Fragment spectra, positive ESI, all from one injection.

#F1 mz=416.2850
vs (over 50%) | 89.060 [C4H9O2+]	133.086
s (15 to 50%) | 73.065 [C4H9O+]	86.097	117.091 [C6H13O2+]
m (4 to 15%) | 70.065	72.081	84.081	87.044 [C4H7O2+]	90.063	157.134	161.117 [C8H17O3+]	177.112 [C8H17O4+]	230.139	399.259 [C18H39O9+ (loss of NH3)]
ID: Composition C18H42NO9+; not identified further. Likely class: Organooxygen compounds. tR 3.1 min.

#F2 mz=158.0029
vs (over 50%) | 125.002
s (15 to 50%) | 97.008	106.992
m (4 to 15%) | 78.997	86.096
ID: Unassigned. tR 3.1 min.

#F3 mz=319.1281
vs (over 50%) | 255.113 [C15H15N2O2+ (loss of CH2O2 + H2O)]
s (15 to 50%) | 256.096 [C15H14NO3+ (loss of CH5NO2)]	283.107 [C16H15N2O3+ (loss of 2 H2O)]	301.118 [C16H17N2O4+ (loss of H2O)]	302.101 [C16H16NO5+ (loss of NH3)]
m (4 to 15%) | 70.065 [C4H8N+]	84.081 [C5H10N+]	86.096 [C5H12N+]	89.060 [C4H9O2+]	210.091 [C14H12NO+]	214.086 [C13H12NO2+]	227.082 [C13H11N2O2+ (loss of C3H8O3)]	227.118 [C14H15N2O+ (loss of C2H4O4)]	228.102 [C14H14NO2+ (loss of C2H5NO3)]	240.089	241.097 [C14H13N2O2+ (loss of C2H6O3)]	257.128 [C15H17N2O2+ (loss of CH2O3)]	284.089
ID: Ion C16H19N2O5+, likely [M+H]+ of C16H18N2O5; structure open. tR 3.3 min.
Ranked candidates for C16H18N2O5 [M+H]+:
  16% C=CC1=C(C)C(=O)NC1=CC1(O)NC(=O)C(CCC(=O)O)=C1C
  15% C=CC1=C(C)C(=O)NC1(O)C=C1NC(=O)C(CCC(=O)O)=C1C
  12% C=CC1=C(C)C(O)(C=C2NC(=O)C(CCC(=O)O)=C2C)NC1=O
  12% C=CC1=C(C)C(=CC2(O)NC(=O)C(CCC(=O)O)=C2C)NC1=O
  45% none of these

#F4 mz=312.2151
vs (over 50%) | 85.028 [C4H5O2+]
s (15 to 50%) | 312.216 [precursor]
m (4 to 15%) | 60.081 [C3H10N+]	81.070 [C6H9+]	84.081 [C5H10N+]	86.096 [C5H12N+]	109.101 [C8H13+]	133.101	197.081 [C10H13O4+]	253.143 [C14H21O4+ (loss of C3H9N)]
ID: [M+H]+ of CAR 10:2, C17H29NO4 (rule-based lipid annotation). tR 3.3 min.

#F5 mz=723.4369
vs (over 50%) | 89.060 [C4H9O2+]
s (15 to 50%) | 87.044 [C4H7O2+]	133.086
m (4 to 15%) | 131.070 [C6H11O3+]	177.112 [C8H17O4+]
ID: C32H66O17, seen as [M+H]+; assigned to HO-PEG16-OH, OCCOCCOCCOCCOCCOCCOCCOCCOCCOCCOCCOCCOCCOCCOCCOCCO. tR 3.3 min.
Ranked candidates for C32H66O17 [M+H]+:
  95% HO-PEG16-OH, OCCOCCOCCOCCOCCOCCOCCOCCOCCOCCOCCOCCOCCOCCOCCOCCO
  5% none of these

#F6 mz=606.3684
vs (over 50%) | 87.044 [C4H7O2+]
s (15 to 50%) | 89.060 [C4H9O2+]	133.086	297.220 [C21H29O+]
m (4 to 15%) | 111.080 [C7H11O+]	159.117 [C12H15+]	279.210 [C21H27+]	395.189
ID: Ion C26H56NO14+, likely [M+NH4]+ of C26H52O14; structure open. Likely class: Carboxylic acids and derivatives. tR 3.4 min.
Ranked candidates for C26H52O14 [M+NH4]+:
  23% CC(=O)OCCOCCOCCOCCOCCOCCOCCOCCOCCOCCOCCOCCO (in silico)
  77% none of these

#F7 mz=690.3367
vs (over 50%) | 213.123 [C10H17N2O3+]
s (15 to 50%) | 70.065 [C4H8N+]
m (4 to 15%) | 86.096 [C5H12N+]	116.071 [C5H10NO2+]	214.127	245.095
ID: Composition C30H52N5O11S+; not identified further. tR 3.4 min.

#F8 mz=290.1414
vs (over 50%) | 230.121 [C11H20NO2S+ (loss of C2H4O2)]	244.136 [C12H22NO2S+ (loss of CH2O2)]	290.142 [precursor]
s (15 to 50%) | 132.011 [C4H6NO2S+]	184.115 [C10H18NS+]
m (4 to 15%) | 86.006 [C3H4NS+]	86.096 [C5H12N+]	109.101 [C8H13+]	157.105 [C9H17S+]	187.079 [C9H15O2S+]	226.126 [C12H20NOS+ (loss of CH2O2 + H2O)]	231.124
ID: Ion C13H24NO4S+, likely [M+H]+ of C13H23NO4S; structure open. Likely class: Carboxylic acids and derivatives. tR 3.4 min.

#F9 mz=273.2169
vs (over 50%) | 84.081 [C5H10N+]	129.102 [C6H13N2O+]
s (15 to 50%) | 57.070 [C4H9+]	86.096	130.086 [C6H12NO2+]	147.113 [C6H15N2O2+]	273.217 [precursor]
m (4 to 15%) | 127.112 [C8H15O+]	164.107	177.151	210.185 [C13H24NO+ (loss of CH5NO2)]	255.207 [C14H27N2O2+ (loss of H2O)]
ID: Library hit: Lys-C8:0; C14H28N2O3; [M+H]+; CCCCCCCC(=O)NC(CCCCN)C(=O)O. tR 3.4 min.

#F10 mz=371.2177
vs (over 50%) | 89.060 [C4H9O2+]	133.086
s (15 to 50%) | 86.096 [C5H12N+]	182.118 [C10H16NO2+]	212.128 [C11H18NO3+]
m (4 to 15%) | 70.065 [C4H8N+]	84.081 [C5H10N+]	87.044 [C4H7O2+]	109.101 [C8H13+]	115.075 [C6H11O2+]	147.117 [C11H15+]	154.123 [C9H16NO+]	177.112 [C8H17O4+]	194.117 [C11H16NO2+]	211.144 [C11H19N2O2+]	214.144 [C11H20NO3+]	222.112 [C12H16NO3+]	297.217 [C16H29N2O3+ (loss of C2H2O3)]	323.196 [C17H27N2O4+ (loss of CH4O2)]	325.212 [C17H29N2O4+ (loss of CH2O2)]	341.207 [C17H29N2O5+ (loss of CH2O)]	353.207 [C18H29N2O5+ (loss of H2O)]
ID: Tentative composition C18H31N2O6+. tR 3.5 min.

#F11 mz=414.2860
vs (over 50%) | 85.028 [C4H5O2+]	89.060	414.285 [precursor]
s (15 to 50%) | 60.081 [C3H10N+]	81.070 [C6H9+]	85.065 [C5H9O+]	86.097 [C5H12N+]	107.086 [C8H11+]	109.101 [C8H13+]	119.086 [C9H11+]	133.086	133.101	175.148 [C13H19+]	396.275 [C22H38NO5+ (loss of H2O)]
m (4 to 15%) | 69.070 [C5H9+]	93.070 [C7H9+]	95.086 [C7H11+]	105.070 [C8H9+]	125.060 [C7H9O2+]	144.102 [C7H14NO2+]	175.112 [C12H15O+]	217.159 [C15H21O+]
ID: [M+H]+ of CAR 15:2;O2, C22H39NO6 (rule-based lipid annotation). tR 3.5 min.

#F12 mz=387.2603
vs (over 50%) | 86.096 [C5H12N+]
s (15 to 50%) | 270.181 [C13H24N3O3+]	387.261 [precursor]
m (4 to 15%) | 69.070 [C5H9+]	70.065 [C4H8N+]	72.081 [C4H10N+]	84.081 [C5H10N+]	89.060	118.086 [C5H12NO2+]	132.102 [C6H14NO2+]	133.086	211.144 [C11H19N2O2+]	224.176 [C12H22N3O+]	228.171 [C11H22N3O2+]	231.170 [C11H23N2O3+]	256.165 [C12H22N3O3+]	257.149 [C12H21N2O4+]	370.233 [C18H32N3O5+ (loss of NH3)]
ID: Ion C18H35N4O5+, likely [M+H]+ of C18H34N4O5; structure open. Likely class: Carboxylic acids and derivatives. tR 3.5 min.

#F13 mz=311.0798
vs (over 50%) | 156.011 [C6H6NO2S+]	156.077 [C6H10N3O2+]	311.080 [precursor]
s (15 to 50%) | 92.049 [C6H6N+]	108.044 [C6H6NO+]	245.103 [C12H13N4O2+ (loss of H2O2S)]
m (4 to 15%) | 155.069	218.023 [C6H8N3O4S+ (loss of C6H7N)]
w (up to 4%) | 230.080
ID: [M+H]+, C12H14N4O4S, COc1cc(NS(=O)(=O)c2ccc(N)cc2)nc(OC)n1, Sulfadimethoxine [level 2] The isomer Sulfadoxine (COc1ncnc(NS(=O)(=O)c2ccc(N)cc2)c1OC) fits about as well. (Benzene and substituted derivatives). tR 3.6 min.

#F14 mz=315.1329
vs (over 50%) | 227.118 [C14H15N2O+ (loss of C3H4O3)]	255.113 [C15H15N2O2+ (loss of C2H4O2)]	269.128 [C16H17N2O2+ (loss of CH2O2)]
s (15 to 50%) | 176.049	210.091 [C14H12NO+]	253.133 [C16H17N2O+ (loss of CH2O3)]	270.111	272.115 [C15H16N2O3+•]	287.138 [C16H19N2O3+ (loss of CO)]	297.123 [C17H17N2O3+ (loss of H2O)]
m (4 to 15%) | 85.028 [C4H5O2+]	86.096 [C5H12N+]	98.084	124.076 [C7H10NO+]	125.006	130.056	212.094	224.108	228.121	241.134 [C15H17N2O+ (loss of C2H2O3)]	252.102 [C16H14NO2+ (loss of CH5NO2)]	315.135 [precursor]
ID: Ion C17H19N2O4+, likely [M+H]+ of C17H18N2O4; structure open. tR 3.7 min.
Ranked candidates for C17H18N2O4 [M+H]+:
  18% C=CC1=C(C)C(=O)NC1=Cc1[nH]c(C=O)c(CCC(=O)O)c1C
  9% C=CC1=C(C)C(=Cc2[nH]c(C=O)c(CCC(=O)O)c2C)NC1=O
  73% none of these

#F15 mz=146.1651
vs (over 50%) | 72.081 [C4H10N+ (loss of C3H10N2)]
s (15 to 50%) | 112.112
m (4 to 15%) | 58.066 [C3H8N+ (loss of C4H12N2)]	75.092 [C3H11N2+ (loss of C4H9N)]	84.081	86.096	128.107	129.138 [C7H17N2+ (loss of NH3)]	146.165 [precursor]
ID: C7H19N3, seen as [M+H]+. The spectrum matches spermidine, C(CCN)CNCCCN (MSI level 2). Compound class: Organic nitrogen compounds > Organonitrogen compounds. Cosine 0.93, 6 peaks. tR 3.7 min.

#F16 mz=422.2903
vs (over 50%) | 333.221 [C24H29O+ (loss of H11NO4)]	351.232 [C24H31O2+ (loss of H9NO3)]	369.242 [C24H33O3+ (loss of 2 H2O + NH3)]
s (15 to 50%) | 72.081 [C4H10N+]	86.096 [C5H12N+]	89.060	95.085 [C7H11+]	133.086	146.165	209.133 [C16H17+]	223.148 [C17H19+]	243.138	251.179	269.190	287.200 [C19H27O2+]	305.225 [C23H29+]	315.210	323.236 [C23H31O+ (loss of CH9NO4)]	350.248 [C24H32NO+ (loss of H8O4)]	368.259 [C24H34NO2+ (loss of 3 H2O)]	386.270 [C24H36NO3+ (loss of 2 H2O)]	404.283
ID: C24H40NO5+ fits the precursor and fragments; [M+H]+ of C24H39NO5. Structure not assigned. tR 3.7 min.

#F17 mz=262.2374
vs (over 50%) | 200.201 [C12H26NO+ (loss of C2H6O2)]	262.237 [precursor]
m (4 to 15%) | 70.065 [C4H8N+]	88.076 [C4H10NO+]	102.091 [C5H12NO+]	244.227 [C14H30NO2+ (loss of H2O)]
w (up to 4%) | 201.204
ID: Composition C14H32NO3+; not identified further. Likely class: Organonitrogen compounds. tR 3.7 min.

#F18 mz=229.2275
vs (over 50%) | 86.096 [C5H12N+]	229.227 [precursor]
s (15 to 50%) | 212.201 [C13H26NO+ (loss of NH3)]
m (4 to 15%) | 57.070 [C4H9+]	103.123 [C5H15N2+]	127.112 [C8H15O+]
ID: Level 2: C13H28N2O | [M+H]+ | C(N)CCCCNC(=O)CCCCCCC. tR 3.7 min.

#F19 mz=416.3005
vs (over 50%) | 89.060	416.300 [precursor]
s (15 to 50%) | 60.081 [C3H10N+]	85.028 [C4H5O2+]	86.096 [C5H12N+]	133.086
m (4 to 15%) | 69.070 [C5H9+]	71.049 [C4H7O+]	73.065 [C4H9O+]	81.070 [C6H9+]	84.081 [C5H10N+]	93.070 [C7H9+]	95.085 [C7H11+]	107.086 [C8H11+]	109.101 [C8H13+]	110.071	121.101 [C9H13+]	123.117 [C9H15+]	125.096 [C8H13O+]	143.107 [C8H15O2+]	149.132 [C11H17+]	237.185 [C15H25O2+]
ID: CAR 15:1;O2, C22H41NO6, [M+H]+; acylcarnitine by its class-specific fragments. tR 3.7 min.

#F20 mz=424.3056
vs (over 50%) | 86.096 [C5H12N+]	180.102 [C10H14NO2+]	335.236 [C24H31O+ (loss of H11NO4)]	353.247 [C24H33O2+ (loss of H9NO3)]
s (15 to 50%) | 81.070 [C6H9+]	84.081 [C5H10N+]	89.060	93.070 [C7H9+]	95.086 [C7H11+]	100.076 [C5H10NO+]	107.085 [C8H11+]	121.101 [C9H13+]	125.005	157.101 [C12H13+]	159.117 [C12H15+]	169.134	209.132 [C16H17+]	211.148 [C16H19+]	227.143 [C16H19O+]	317.226	352.265 [C24H34NO+ (loss of H8O4)]	370.275 [C24H36NO2+ (loss of 3 H2O)]
ID: Composition C24H42NO5+; not identified further. Likely class: Steroids and steroid derivatives. tR 3.9 min.
Ranked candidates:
  7% 7-Ketodeoxycholic acid, CC(CCC(=O)O)C1CCC2C3C(=O)CC4CC(O)CCC4(C)C3CC(O)C12C as [M+NH4]+
  6% CC(CCC(N)=O)C1CCC2C3C(O)C(O)C4CC(O)CCC4(C)C3CC(O)C12C as [M+H]+ (in silico)
  4% CC(CCC(=O)O)C1CCC2C3C(CC(O)C12C)C1(C)CCC(O)CC1CC3(N)O as [M+H]+
  83% none of these

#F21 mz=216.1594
vs (over 50%) | 72.081 [C4H10N+]	118.086 [C5H12NO2+ (loss of C6H10O)]
s (15 to 50%) | 71.086 [C5H11+]
m (4 to 15%) | 99.080 [C6H11O+]	170.154 [C10H20NO+ (loss of CH2O2)]
ID: Ion C11H22NO3+, likely [M+H]+ of C11H21NO3; structure open. Likely class: Carboxylic acids and derivatives. tR 3.9 min.

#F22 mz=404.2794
vs (over 50%) | 351.232 [C24H31O2+ (loss of 2 H2O + NH3)]	369.242 [C24H33O3+ (loss of H2O + NH3)]
s (15 to 50%) | 159.117 [C12H15+]	195.117 [C15H15+]	305.226 [C23H29+ (loss of CH9NO4)]	323.237 [C23H31O+ (loss of CH7NO3)]	333.221 [C24H29O+ (loss of H9NO3)]	387.253 [C24H35O4+ (loss of NH3)]	404.280 [precursor]
m (4 to 15%) | 95.086 [C7H11+]	145.101 [C11H13+]	147.117 [C11H15+]	185.132 [C14H17+]	197.132 [C15H17+]	199.148 [C15H19+]	209.133 [C16H17+]	211.148 [C16H19+]	223.148	243.138 [C16H19O2+]	269.153	352.235	370.246
ID: Composition C24H38NO4+; not identified further. Likely class: Steroids and steroid derivatives. tR 3.9 min.

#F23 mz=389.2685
vs (over 50%) | 353.248 [C24H33O2+ (loss of 2 H2O)]	371.258 [C24H35O3+ (loss of H2O)]
s (15 to 50%) | 86.096	95.085 [C7H11+]	121.101 [C9H13+]	145.101 [C11H13+]	157.101 [C12H13+]	159.117 [C12H15+]	171.117 [C13H15+]	197.132 [C15H17+]	211.148 [C16H19+]	317.226 [C24H29+ (loss of H8O4)]	335.236 [C24H31O+ (loss of 3 H2O)]
m (4 to 15%) | 81.070 [C6H9+]	93.070 [C7H9+]	107.085 [C8H11+]	119.085 [C9H11+]	133.101	147.117 [C11H15+]	185.132 [C14H17+]	225.164 [C17H21+]	354.249
ID: Precursor ion composition C24H37O4+; no structure assigned. tR 3.9 min.

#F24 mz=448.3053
vs (over 50%) | 76.040 [C2H6NO2+]	209.132 [C16H17+]	319.242 [C24H31+]	337.252 [C24H33O+]	412.285 [C26H38NO3+ (loss of 2 H2O)]
s (15 to 50%) | 147.117 [C11H15+]	158.081 [C7H12NO3+]	159.117 [C12H15+]	199.148 [C15H19+]	211.148 [C16H19+]	213.164 [C16H21+]	227.143 [C16H19O+]	227.179 [C17H23+]
m (4 to 15%) | 81.070 [C6H9+]	95.086 [C7H11+]	107.086 [C8H11+]	145.101 [C11H13+]	157.101 [C12H13+]	161.133 [C12H17+]	181.086	225.164 [C17H21+]	413.288
ID: [M+H-H2O]+ of glycocholic acid (C26H43NO6); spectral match. C12CCC(C(C)CCC(O)=NCC(=O)O)C1(C)C(O)CC1C2C(O)CC2CC(O)CCC21C. Belongs to Lipids and lipid-like molecules > Steroids and steroid derivatives. tR 3.9 min.

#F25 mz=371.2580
vs (over 50%) | 353.248 [C24H33O2+ (loss of H2O)]
s (15 to 50%) | 145.101 [C11H13+]	157.101 [C12H13+]	159.117 [C12H15+]	197.132 [C15H17+]	211.148 [C16H19+]	335.236 [C24H31O+ (loss of 2 H2O)]	371.258 [precursor]
m (4 to 15%) | 95.087	107.087	121.066	121.103	131.085 [C10H11+]	133.101	171.117 [C13H15+]	183.117 [C14H15+]	185.132 [C14H17+]	225.164 [C17H21+]	245.153 [C16H21O2+]	252.187 [C19H24+•]	317.226 [C24H29+ (loss of 3 H2O)]	354.251
ID: Composition C24H35O3+; not identified further. Likely class: Steroids and steroid derivatives. tR 4.0 min.

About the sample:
Sample origin: Homo sapiens
Mass spectrometer: Q Exactive
Study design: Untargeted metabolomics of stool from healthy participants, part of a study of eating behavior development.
Extract: ethanol-water (9:1)
Clinical group: healthy
Method: C18 RP-UHPLC, Q Exactive, positive mode
Material: stool
Title: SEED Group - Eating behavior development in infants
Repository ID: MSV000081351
